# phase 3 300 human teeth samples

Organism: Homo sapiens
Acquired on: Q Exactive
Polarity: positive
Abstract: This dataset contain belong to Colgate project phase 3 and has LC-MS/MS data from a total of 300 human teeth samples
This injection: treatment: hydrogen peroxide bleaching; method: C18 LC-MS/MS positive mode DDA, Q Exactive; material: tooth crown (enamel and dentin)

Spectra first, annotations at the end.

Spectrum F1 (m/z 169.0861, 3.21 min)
109.065 999 C7H9O+ loss of C2H4O2
123.081 424 C8H11O+ loss of CH2O2
81.070 394 C6H9+ loss of C3H4O3
111.044 338 C6H7O2+ loss of C3H6O
169.088 180 C9H13O3+ precursor
127.076 133 C7H11O2+ loss of C2H2O
151.076 76 C9H11O2+ loss of H2O
79.054 73 C6H7+ loss of C3H6O3
146.030 56
95.086 46 C7H11+ loss of C2H2O3
99.080 43 C6H11O+ loss of C3H2O2
141.092 41 C8H13O2+ loss of CO
109.101 38
128.020 38
Spectrum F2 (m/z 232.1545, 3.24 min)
97.065 999 C6H9O+
99.044 365 C5H7O2+
95.086 185 C7H11+
123.080 183 C8H11O+
101.060 169 C5H9O2+
120.081 117
205.134 98
69.070 81 C5H9+
115.076 77 C6H11O2+
109.101 67 C8H13+
79.055 56 C6H7+
59.050 54 C3H7O+
137.096 54 C9H13O+ loss of C2H9NO3
214.123 47
Spectrum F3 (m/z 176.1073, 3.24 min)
176.107 999 C11H14NO+ precursor
136.076 107 C8H10NO+ loss of C3H4
117.070 93 C9H9+ loss of C2H5NO
91.054 82 C7H7+ loss of C4H7NO
105.070 49 C8H9+ loss of C3H5NO
149.107 38
131.085 33 C10H11+ loss of CH3NO
Spectrum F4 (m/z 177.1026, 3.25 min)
105.070 999 C8H9+ loss of C2H4N2O
91.054 914 C7H7+ loss of C3H6N2O
137.097 723 C9H13O+ loss of CN2
136.077 695 C8H10NO+ loss of C2H3N
137.071 427 C7H9N2O+ loss of C3H4
119.086 372 C9H11+ loss of CH2N2O
136.112 314
138.092 276 C8H12NO+ loss of C2HN
151.123 257
121.101 255 C9H13+ loss of CN2O
161.108 249
134.097 238 C9H12N+ loss of HNCO
95.086 235 C7H11+ loss of C3H2N2O
94.065 226 C6H8N+ loss of C4H5NO
Spectrum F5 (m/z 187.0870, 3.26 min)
187.087 999 C11H11N2O+ precursor
118.065 151 C8H8N+ loss of C3H3NO
91.054 73 C7H7+ loss of C4H4N2O
119.069 25
144.081 8 C10H10N+ loss of HNCO
159.091 7
92.057 7

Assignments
F1 (169.0861): Ion formula C9H13O3+; adduct and structure open.
F2 (232.1545): Likely formula C11H18O4 ([M+NH4]+, ion C11H22NO4+).
F3 (176.1073): Ion formula C11H14NO+; adduct and structure open.
F4 (177.1026): Ion formula C10H13N2O+; adduct and structure open.
F5 (187.0870): Likely formula C11H10N2O ([M+H]+, ion C11H11N2O+).
Structure candidates for C11H10N2O [M+H]+, most likely first: 4-benzylidene-2-methyl-1H-imidazol-5-one, CC1=NC(=Cc2ccccc2)C(=O)N1 0.28; not listed 0.72
